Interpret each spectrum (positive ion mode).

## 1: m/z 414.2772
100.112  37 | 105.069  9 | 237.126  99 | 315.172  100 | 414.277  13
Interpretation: Ion C29H36NO+, likely [M+H]+ of C29H35NO; structure open. Class: Benzene and substituted derivatives. Estimated probability 0.98. tR 583 s.
Peak formulas, by exact mass: 100.112: C6H14N+; 105.069: C8H9+; 237.126: C17H17O+; 315.172: C23H23O+ (loss of C6H13N); 414.277: C29H36NO+ (precursor)

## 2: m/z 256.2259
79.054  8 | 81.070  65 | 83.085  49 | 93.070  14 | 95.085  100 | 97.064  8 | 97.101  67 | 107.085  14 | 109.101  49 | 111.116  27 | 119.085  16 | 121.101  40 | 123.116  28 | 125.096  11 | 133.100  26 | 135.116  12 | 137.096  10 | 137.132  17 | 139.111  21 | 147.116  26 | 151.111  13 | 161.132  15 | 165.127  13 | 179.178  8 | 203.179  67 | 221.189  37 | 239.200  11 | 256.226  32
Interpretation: Composition C15H30NO2+; not identified further. Estimated probability 0.99. tR 579 s.
Peak formulas, by exact mass: 79.054: C6H7+; 81.070: C6H9+; 83.085: C6H11+; 93.070: C7H9+; 95.085: C7H11+; 97.064: C6H9O+; 97.101: C7H13+; 107.085: C8H11+; 109.101: C8H13+; 111.116: C8H15+; 119.085: C9H11+; 121.101: C9H13+; 123.116: C9H15+; 125.096: C8H13O+; 133.100: C10H13+; 135.116: C10H15+; 137.096: C9H13O+; 137.132: C10H17+; 139.111: C9H15O+; 161.132: C12H17+ (loss of C3H13NO2); 179.178: C13H23+ (loss of C2H7NO2); 203.179: C15H23+ (loss of 2 H2O + NH3); 221.189: C15H25O+ (loss of H2O + NH3); 239.200: C15H27O2+ (loss of NH3); 256.226: C15H30NO2+ (precursor)

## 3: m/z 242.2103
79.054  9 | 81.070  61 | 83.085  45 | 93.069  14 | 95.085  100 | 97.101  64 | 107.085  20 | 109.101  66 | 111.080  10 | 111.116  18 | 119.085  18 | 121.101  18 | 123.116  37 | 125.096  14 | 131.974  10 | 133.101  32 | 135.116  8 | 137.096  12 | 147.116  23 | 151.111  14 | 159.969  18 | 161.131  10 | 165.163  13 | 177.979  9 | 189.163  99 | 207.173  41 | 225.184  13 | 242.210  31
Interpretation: Composition C14H28NO2+; not identified further. Estimated probability 1.00. tR 588 s.
Peak formulas, by exact mass: 79.054: C6H7+; 81.070: C6H9+; 83.085: C6H11+; 93.069: C7H9+; 95.085: C7H11+; 97.101: C7H13+; 107.085: C8H11+; 109.101: C8H13+; 111.080: C7H11O+; 111.116: C8H15+; 119.085: C9H11+; 121.101: C9H13+; 123.116: C9H15+; 125.096: C8H13O+; 133.101: C10H13+; 147.116: C11H15+ (loss of C3H13NO2); 161.131: C12H17+ (loss of C2H11NO2); 165.163: C12H21+ (loss of C2H7NO2); 189.163: C14H21+ (loss of 2 H2O + NH3); 207.173: C14H23O+ (loss of H2O + NH3); 225.184: C14H25O2+ (loss of NH3); 242.210: C14H28NO2+ (precursor)

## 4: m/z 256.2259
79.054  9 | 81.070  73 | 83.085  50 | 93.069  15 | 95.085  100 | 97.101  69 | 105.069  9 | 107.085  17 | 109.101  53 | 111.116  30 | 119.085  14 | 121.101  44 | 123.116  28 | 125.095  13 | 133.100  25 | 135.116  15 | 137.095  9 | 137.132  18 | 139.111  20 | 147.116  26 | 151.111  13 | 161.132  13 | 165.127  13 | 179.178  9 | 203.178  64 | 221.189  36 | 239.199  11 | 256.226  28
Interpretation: Composition C15H30NO2+; not identified further. Estimated probability 0.99. tR 607 s.
Peak formulas, by exact mass: 79.054: C6H7+; 81.070: C6H9+; 83.085: C6H11+; 93.069: C7H9+; 95.085: C7H11+; 97.101: C7H13+; 105.069: C8H9+; 107.085: C8H11+; 109.101: C8H13+; 111.116: C8H15+; 119.085: C9H11+; 121.101: C9H13+; 123.116: C9H15+; 125.095: C8H13O+; 133.100: C10H13+; 135.116: C10H15+; 137.095: C9H13O+; 137.132: C10H17+; 139.111: C9H15O+; 161.132: C12H17+ (loss of C3H13NO2); 179.178: C13H23+ (loss of C2H7NO2); 203.178: C15H23+ (loss of 2 H2O + NH3); 221.189: C15H25O+ (loss of H2O + NH3); 239.199: C15H27O2+ (loss of NH3); 256.226: C15H30NO2+ (precursor)

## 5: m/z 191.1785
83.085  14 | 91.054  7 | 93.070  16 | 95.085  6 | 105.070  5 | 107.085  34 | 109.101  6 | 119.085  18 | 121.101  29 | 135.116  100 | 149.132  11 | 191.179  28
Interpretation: Composition C14H23+; not identified further. May be an in-source fragment. Estimated probability 1.00. tR 576 s.
Peak formulas, by exact mass: 83.085: C6H11+; 91.054: C7H7+; 93.070: C7H9+ (loss of C7H14); 95.085: C7H11+ (loss of C7H12); 105.070: C8H9+ (loss of C6H14); 107.085: C8H11+ (loss of C6H12); 109.101: C8H13+ (loss of C6H10); 119.085: C9H11+ (loss of C5H12); 121.101: C9H13+ (loss of C5H10); 135.116: C10H15+ (loss of C4H8); 149.132: C11H17+ (loss of C3H6); 191.179: C14H23+ (precursor)

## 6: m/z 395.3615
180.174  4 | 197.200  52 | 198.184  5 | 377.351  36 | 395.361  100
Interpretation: Best ion formula, uncertain: C24H47N2O2+. Estimated probability 0.78. tR 599 s.
Peak formulas, by exact mass: 180.174: C12H22N+; 197.200: C12H25N2+; 198.184: C12H24NO+; 377.351: C24H45N2O+ (loss of H2O); 395.361: C24H47N2O2+ (precursor)

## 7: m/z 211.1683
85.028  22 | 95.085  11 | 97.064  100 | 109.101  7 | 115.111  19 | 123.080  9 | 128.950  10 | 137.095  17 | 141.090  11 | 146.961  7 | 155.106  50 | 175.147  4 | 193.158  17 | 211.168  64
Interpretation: Composition C13H23O2+; not identified further. Estimated probability 1.00. tR 594 s.
Peak formulas, by exact mass: 85.028: C4H5O2+; 95.085: C7H11+; 97.064: C6H9O+; 109.101: C8H13+; 115.111: C7H15O+ (loss of C6H8O); 123.080: C8H11O+ (loss of C5H12O); 137.095: C9H13O+ (loss of C4H10O); 141.090: C8H13O2+ (loss of C5H10); 155.106: C9H15O2+ (loss of C4H8); 175.147: C13H19+ (loss of 2 H2O); 193.158: C13H21O+ (loss of H2O); 211.168: C13H23O2+ (precursor)

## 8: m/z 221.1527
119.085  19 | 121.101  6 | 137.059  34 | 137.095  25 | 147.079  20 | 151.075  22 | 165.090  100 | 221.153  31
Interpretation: Composition C14H21O2+; not identified further. Estimated probability 1.00. tR 611 s.
Peak formulas, by exact mass: 119.085: C9H11+; 121.101: C9H13+; 137.059: C8H9O2+ (loss of C6H12); 137.095: C9H13O+ (loss of C5H8O); 147.079: C10H11O+ (loss of C4H10O); 151.075: C9H11O2+ (loss of C5H10); 165.090: C10H13O2+ (loss of C4H8); 221.153: C14H21O2+ (precursor)

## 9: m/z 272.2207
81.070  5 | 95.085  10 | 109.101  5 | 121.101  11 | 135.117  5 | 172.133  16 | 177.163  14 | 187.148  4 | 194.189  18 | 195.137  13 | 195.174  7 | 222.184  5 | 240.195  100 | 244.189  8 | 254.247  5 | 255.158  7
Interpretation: Composition C15H30NO3+; not identified further. Estimated probability 1.00. tR 577 s.
Peak formulas, by exact mass: 81.070: C6H9+; 95.085: C7H11+; 109.101: C8H13+; 121.101: C9H13+; 135.117: C10H15+; 172.133: C9H18NO2+; 177.163: C13H21+ (loss of C2H9NO3); 187.148: C14H19+ (loss of CH11NO3); 194.189: C13H24N+ (loss of C2H6O3); 195.137: C12H19O2+ (loss of C3H11NO); 195.174: C13H23O+ (loss of C2H7NO2); 222.184: C14H24NO+ (loss of CH6O2); 240.195: C14H26NO2+ (loss of CH4O); 244.189: C13H26NO3+ (loss of C2H4)

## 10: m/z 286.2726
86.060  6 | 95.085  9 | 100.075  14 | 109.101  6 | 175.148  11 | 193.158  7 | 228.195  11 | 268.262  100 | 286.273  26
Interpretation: Ion C17H36NO2+, likely [M+H]+ of C17H35NO2; structure open. Estimated probability 0.94. tR 573 s.
Peak formulas, by exact mass: 86.060: C4H8NO+; 95.085: C7H11+; 100.075: C5H10NO+; 109.101: C8H13+; 228.195: C13H26NO2+ (loss of C4H10); 268.262: C17H34NO+ (loss of H2O); 286.273: C17H36NO2+ (precursor)

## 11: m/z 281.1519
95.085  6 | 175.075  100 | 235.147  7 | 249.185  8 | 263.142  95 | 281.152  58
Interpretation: Ion C19H21O2+, likely [M+H]+ of C19H20O2; structure open. Estimated probability 0.82. tR 618 s.
Peak formulas, by exact mass: 95.085: C7H11+; 175.075: C11H11O2+; 235.147: C18H19+ (loss of CH2O2); 263.142: C19H19O+ (loss of H2O); 281.152: C19H21O2+ (precursor)

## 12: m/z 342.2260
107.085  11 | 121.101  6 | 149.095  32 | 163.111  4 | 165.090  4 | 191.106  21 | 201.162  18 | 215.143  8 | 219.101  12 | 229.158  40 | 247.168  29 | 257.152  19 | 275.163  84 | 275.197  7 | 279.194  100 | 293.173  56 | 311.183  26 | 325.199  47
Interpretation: Ion C18H32NO5+, likely [M+NH4]+ of C18H28O5; structure open. Estimated probability 0.99. tR 599 s.
Peak formulas, by exact mass: 107.085: C8H11+; 121.101: C9H13+; 149.095: C10H13O+; 163.111: C11H15O+; 165.090: C10H13O2+; 201.162: C15H21+; 215.143: C15H19O+; 229.158: C16H21O+; 247.168: C16H23O2+ (loss of C2H9NO3); 257.152: C17H21O2+ (loss of CH11NO3); 275.163: C17H23O3+ (loss of CH9NO2); 279.194: C17H27O3+ (loss of CH5NO2); 293.173: C17H25O4+ (loss of CH7NO); 311.183: C17H27O5+ (loss of CH5N); 325.199: C18H29O5+ (loss of NH3)

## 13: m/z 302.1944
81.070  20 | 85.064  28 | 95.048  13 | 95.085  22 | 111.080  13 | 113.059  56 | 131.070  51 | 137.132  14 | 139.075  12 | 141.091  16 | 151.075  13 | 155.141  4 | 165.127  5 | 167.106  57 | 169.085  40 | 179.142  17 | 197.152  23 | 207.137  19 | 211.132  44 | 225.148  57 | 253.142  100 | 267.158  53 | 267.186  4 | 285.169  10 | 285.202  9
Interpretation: Composition C15H28NO5+; not identified further. Estimated probability 1.00. tR 597 s.
Peak formulas, by exact mass: 81.070: C6H9+; 85.064: C5H9O+; 95.048: C6H7O+; 95.085: C7H11+; 111.080: C7H11O+; 113.059: C6H9O2+; 131.070: C6H11O3+; 137.132: C10H17+; 139.075: C8H11O2+; 141.091: C8H13O2+; 151.075: C9H11O2+; 155.141: C10H19O+; 165.127: C11H17O+; 167.106: C10H15O2+; 169.085: C9H13O3+; 179.142: C12H19O+; 197.152: C12H21O2+; 207.137: C13H19O2+ (loss of C2H9NO3); 211.132: C12H19O3+ (loss of C3H9NO2); 225.148: C13H21O3+ (loss of C2H7NO2); 253.142: C14H21O4+ (loss of CH7NO); 267.158: C15H23O4+ (loss of H2O + NH3); 285.169: C15H25O5+ (loss of NH3)

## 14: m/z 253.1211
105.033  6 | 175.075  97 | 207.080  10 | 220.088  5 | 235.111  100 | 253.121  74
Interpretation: Ion C17H17O2+, likely [M+H]+ of C17H16O2; structure open. Estimated probability 0.99. tR 586 s.
Peak formulas, by exact mass: 105.033: C7H5O+; 175.075: C11H11O2+ (loss of C6H6); 207.080: C15H11O+ (loss of C2H6O); 235.111: C17H15O+ (loss of H2O); 253.121: C17H17O2+ (precursor)

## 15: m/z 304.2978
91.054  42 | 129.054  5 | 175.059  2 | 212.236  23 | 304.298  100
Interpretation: [M]+ of C21H38N: Benzododecinium, CCCCCCCCCCCC[N+](C)(C)Cc1ccccc1, or an isomer much like it. Class: Benzene and substituted derivatives. Estimated probability 0.97. tR 615 s.
Peak formulas, by exact mass: 91.054: C7H7+; 212.236: C14H30N+ (loss of C7H8); 304.298: C21H38N+ (precursor)
Candidates for C21H38N [M]+, with the chance of each: Benzododecinium, CCCCCCCCCCCC[N+](C)(C)Cc1ccccc1 (97%); not listed (3%)

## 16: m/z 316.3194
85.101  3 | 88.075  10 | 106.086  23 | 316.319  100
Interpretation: Composition C19H42NO2+; not identified further. Estimated probability 1.00. tR 590 s.
Peak formulas, by exact mass: 85.101: C6H13+; 316.319: C19H42NO2+ (precursor)

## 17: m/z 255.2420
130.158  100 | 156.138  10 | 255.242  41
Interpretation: Ion C15H31N2O+, likely [M+H]+ of C15H30N2O; structure open. Class: Organic carbonic acids and derivatives. Estimated probability 0.99. tR 620 s.
Peak formulas, by exact mass: 130.158: C8H20N+; 156.138: C9H18NO+ (loss of C6H13N); 255.242: C15H31N2O+ (precursor)
Candidates for C15H30N2O [M+H]+, with the chance of each: 1,1-dibutyl-3-cyclohexylurea, CCCCN(CCCC)C(=O)NC1CCCCC1 (25%); 3-cyclohexyl-1,1-bis(2-methylpropyl)urea, CC(C)CN(CC(C)C)C(=O)NC1CCCCC1 (17%); not listed (58%)

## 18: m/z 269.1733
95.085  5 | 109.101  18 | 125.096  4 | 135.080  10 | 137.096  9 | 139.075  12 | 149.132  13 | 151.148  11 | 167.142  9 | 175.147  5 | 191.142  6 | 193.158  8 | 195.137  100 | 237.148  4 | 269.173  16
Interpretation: Ion C15H25O4+, likely [M+H]+ of C15H24O4; structure open. Estimated probability 0.91. tR 587 s.
Peak formulas, by exact mass: 95.085: C7H11+; 109.101: C8H13+; 125.096: C8H13O+; 135.080: C9H11O+; 137.096: C9H13O+; 139.075: C8H11O2+; 149.132: C11H17+; 151.148: C11H19+; 167.142: C11H19O+; 175.147: C13H19+ (loss of C2H6O4); 191.142: C13H19O+ (loss of C2H6O3); 193.158: C13H21O+ (loss of C2H4O3); 195.137: C12H19O2+ (loss of C3H6O2); 237.148: C14H21O3+ (loss of CH4O); 269.173: C15H25O4+ (precursor)

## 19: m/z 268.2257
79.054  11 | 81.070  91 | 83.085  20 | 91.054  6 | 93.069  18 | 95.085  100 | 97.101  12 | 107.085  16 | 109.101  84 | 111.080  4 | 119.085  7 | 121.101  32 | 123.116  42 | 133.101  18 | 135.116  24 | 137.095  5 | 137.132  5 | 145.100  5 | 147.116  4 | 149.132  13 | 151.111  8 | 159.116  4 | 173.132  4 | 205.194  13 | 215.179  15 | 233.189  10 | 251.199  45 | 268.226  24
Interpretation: Composition C16H30NO2+; not identified further. Estimated probability 0.97. tR 583 s.
Peak formulas, by exact mass: 79.054: C6H7+; 81.070: C6H9+; 83.085: C6H11+; 91.054: C7H7+; 93.069: C7H9+; 95.085: C7H11+; 97.101: C7H13+; 107.085: C8H11+; 109.101: C8H13+; 111.080: C7H11O+; 119.085: C9H11+; 121.101: C9H13+; 123.116: C9H15+; 133.101: C10H13+; 135.116: C10H15+; 137.095: C9H13O+; 137.132: C10H17+; 145.100: C11H13+; 147.116: C11H15+; 149.132: C11H17+; 151.111: C10H15O+; 173.132: C13H17+ (loss of C3H13NO2); 205.194: C15H25+ (loss of CH5NO2); 215.179: C16H23+ (loss of 2 H2O + NH3); 233.189: C16H25O+ (loss of H2O + NH3); 251.199: C16H27O2+ (loss of NH3); 268.226: C16H30NO2+ (precursor)

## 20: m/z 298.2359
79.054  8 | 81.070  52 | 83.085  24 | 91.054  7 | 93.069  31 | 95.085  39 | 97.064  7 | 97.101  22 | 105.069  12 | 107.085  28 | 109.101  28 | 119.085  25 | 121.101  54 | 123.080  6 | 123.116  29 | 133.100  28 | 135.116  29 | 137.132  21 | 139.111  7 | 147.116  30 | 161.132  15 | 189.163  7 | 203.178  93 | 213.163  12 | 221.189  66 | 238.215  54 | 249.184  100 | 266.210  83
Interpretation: Composition C17H32NO3+; not identified further. Estimated probability 0.97. tR 600 s.
Peak formulas, by exact mass: 79.054: C6H7+; 81.070: C6H9+; 83.085: C6H11+; 91.054: C7H7+; 93.069: C7H9+; 95.085: C7H11+; 97.064: C6H9O+; 97.101: C7H13+; 105.069: C8H9+; 107.085: C8H11+; 109.101: C8H13+; 119.085: C9H11+; 121.101: C9H13+; 123.080: C8H11O+; 123.116: C9H15+; 133.100: C10H13+; 135.116: C10H15+; 137.132: C10H17+; 139.111: C9H15O+; 147.116: C11H15+; 161.132: C12H17+; 189.163: C14H21+; 203.178: C15H23+ (loss of C2H9NO3); 213.163: C16H21+ (loss of CH11NO3); 221.189: C15H25O+ (loss of C2H7NO2); 238.215: C15H28NO+ (loss of C2H4O2); 249.184: C16H25O2+ (loss of CH7NO); 266.210: C16H28NO2+ (loss of CH4O)

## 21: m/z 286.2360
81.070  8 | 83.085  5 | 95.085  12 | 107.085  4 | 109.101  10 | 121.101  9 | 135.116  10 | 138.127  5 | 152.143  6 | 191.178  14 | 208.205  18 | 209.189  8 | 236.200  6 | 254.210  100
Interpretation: Ion C16H32NO3+, likely [M+H]+ of C16H31NO3; structure open. Estimated probability 0.99. tR 597 s.
Peak formulas, by exact mass: 81.070: C6H9+; 83.085: C6H11+; 95.085: C7H11+; 107.085: C8H11+; 109.101: C8H13+; 121.101: C9H13+; 135.116: C10H15+; 138.127: C9H16N+; 152.143: C10H18N+; 191.178: C14H23+ (loss of C2H9NO3); 208.205: C14H26N+ (loss of C2H6O3); 209.189: C14H25O+ (loss of C2H7NO2); 236.200: C15H26NO+ (loss of CH6O2); 254.210: C15H28NO2+ (loss of CH4O)

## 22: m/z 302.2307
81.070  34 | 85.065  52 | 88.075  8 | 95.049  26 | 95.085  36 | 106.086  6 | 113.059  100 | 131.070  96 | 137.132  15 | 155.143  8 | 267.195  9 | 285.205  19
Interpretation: Composition C16H32NO4+; not identified further. Estimated probability 1.00. tR 592 s.
Peak formulas, by exact mass: 81.070: C6H9+; 85.065: C5H9O+; 95.049: C6H7O+; 95.085: C7H11+; 113.059: C6H9O2+; 131.070: C6H11O3+; 137.132: C10H17+; 155.143: C10H19O+; 267.195: C16H27O3+ (loss of H2O + NH3); 285.205: C16H29O4+ (loss of NH3)

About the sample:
Source given for the study: environmental samples
Instrument: Q Exactive
Extract: solid phase extraction (PPL), methanol
Method: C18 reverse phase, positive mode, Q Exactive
Setting: Amazon rain-forest soil
Material: soil dissolved organic matter
Dataset: Soil DOM
Keywords: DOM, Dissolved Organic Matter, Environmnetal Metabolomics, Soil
